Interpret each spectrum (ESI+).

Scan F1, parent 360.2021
62.0607 4 C2H8NO+
81.0698 6 C6H9+
102.0915 100 C5H12NO+
103.0949 3
123.1170 20 C9H15+
128.1076 3
232.9277 4
318.0571 4
360.2028 30 C17H30NO7+ (precursor)
Annotation?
Likely formula C17H29NO7 ([M+H]+, ion C17H30NO7+). (p = 0.92). tR 1.2 min.
Chance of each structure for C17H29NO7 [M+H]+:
CC1(C)CC(OC(=O)CC(CC(=O)O)C(=O)O)CC(C)(C)N1CCO (in silico), p=0.13
other, p=0.87

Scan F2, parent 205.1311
84.9598 21
113.8681 5
178.1201 82 C9H17NNaO+ (loss of HCN)
182.9560 8
205.1314 100 C10H18N2NaO+ (precursor)
What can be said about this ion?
The ion is C10H18N2NaO+. (p = 0.95). tR 3.3 min.

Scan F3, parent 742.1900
55.0548 12 C4H7+
56.0500 8 C3H6N+
60.0448 8 C2H6NO+
70.0654 64 C4H8N+
72.0811 63 C4H10N+
74.0604 11 C3H8NO+
84.0446 5 C4H6NO+
84.0810 38 C5H10N+
86.0966 100 C5H12N+
110.0713 56 C5H8N3+
120.0806 28 C8H10N+
129.1023 39 C6H13N2O+
136.0757 11 C8H10NO+
185.1646 9 C10H21N2O+
Best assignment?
C23H41N3O22P+ fits the precursor and fragments; [M+H]+ of C23H40N3O22P. Structure not assigned. tR 4.5 min.

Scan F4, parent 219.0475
53.0391 64 C4H5+
61.9324 2
77.0391 2 C6H5+ phenyl
81.0339 3 C5H5O+
95.0491 22 C6H7O+
105.0447 8
141.0005 100 C6H5O2S+ from *S(=O)(=O)c1ccccc1
142.0041 3
168.1853 2
219.0478 55 C12H11O2S+ (precursor)
Best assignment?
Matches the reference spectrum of Diphenylsulfone. Formula C12H10O2S, ion [M+H]+, structure c1ccc(S(=O)(=O)c2ccccc2)cc1. No standard was run, so an isomer is possible. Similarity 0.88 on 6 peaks. tR 4.7 min.

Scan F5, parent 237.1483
56.9653 5
57.0705 6 C4H9+
109.0650 9 C7H9O+
173.1320 8 C13H17+ (loss of CH2O2 + H2O)
178.1228 34
191.1431 100 C13H19O+ (loss of CH2O2)
193.1589 25 C13H21O+ (loss of CO2)
213.9242 10
219.1392 26 C14H19O2+ (loss of H2O)
237.1482 35 C14H21O3+ (precursor)
Best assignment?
Likely formula C14H20O3 ([M+H]+, ion C14H21O3+). (p = 0.93). tR 4.8 min.

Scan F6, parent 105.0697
53.0391 4 C4H5+ (loss of C4H4)
58.0657 1
64.9276 2
79.0544 20 C6H7+ (loss of C2H2)
95.0494 2
97.0076 2
103.0543 12
105.0699 100 C8H9+ (precursor)
Best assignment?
The ion is C8H9+. (p = 1.00). tR 5.1 min.

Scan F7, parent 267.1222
55.0548 5 C4H7+
57.0339 21 C3H5O+
61.0288 14 C2H5O2+
69.0339 55 C4H5O+
81.0337 7 C5H5O+
83.0493 20 C5H7O+
85.0286 21 C4H5O2+
91.0391 6 C3H7O3+
93.0700 32 C7H9+
105.0699 6 C8H9+
111.0440 5 C6H7O2+
121.0648 100 C8H9O+
129.0546 12 C6H9O3+
147.0649 5 C6H11O4+
What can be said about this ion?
The ion is C14H19O5+. (p = 1.00). tR 5.1 min.
Chance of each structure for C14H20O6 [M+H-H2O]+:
Cc1ccc(C2OC(CO)C(O)C(C(O)CO)O2)cc1, p=0.06
Cc1ccc(C2OCC(O)C(C(O)C(O)CO)O2)cc1, p=0.06
other, p=0.88

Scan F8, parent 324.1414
81.0700 20 C6H9+
88.0467 2
95.0852 2
115.0391 17 C5H7O3+
116.9742 2
123.1169 67 C9H15+
155.0315 100 C5H8NaO4+
206.9286 3
259.2461 2
273.0289 2
277.1410 58
278.1436 4
311.8242 2
324.1420 26 C14H23NNaO6+ (precursor)
Best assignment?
Likely formula C14H23NO6 ([M+Na]+, ion C14H23NNaO6+). Class: Fatty Acyls. (p = 0.96). tR 5.6 min.

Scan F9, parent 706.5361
60.0812 2
86.0965 12 C5H12N+
124.9997 6 C2H6O4P+
184.0734 100 C5H15NO4P+
185.0770 11
186.0783 3
Annotation?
phosphatidylcholine; PC 30:0; C38H76NO8P; [M+H]+. Sum composition; the individual chains are not resolved. tR 8.8 min.

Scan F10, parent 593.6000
141.8760 7
228.8450 7
264.2684 15 C18H34N+
291.0608 7
309.3258 16 C20H41N2+
310.3103 100 C20H40NO+
327.3375 13 C20H43N2O+
483.1572 8
554.8715 8
590.8756 8
What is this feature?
Likely formula C38H76N2O2 ([M+H]+, ion C38H77N2O2+). (p = 0.92). tR 9.5 min.
Chance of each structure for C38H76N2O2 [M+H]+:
CCCCCCCCCCCCCCCCCC(=O)NCCNC(=O)CCCCCCCCCCCCCCCCC, p=0.43
N-(2-aminoethyl)-N-octadecanoyloctadecanamide, CCCCCCCCCCCCCCCCCC(=O)N(CCN)C(=O)CCCCCCCCCCCCCCCCC, p=0.12
other, p=0.45

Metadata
MS platform: Q Exactive
Run type: blank
Data set: ABX 3D Mouse Plates 22-28
Keywords: 3DMouse
Repository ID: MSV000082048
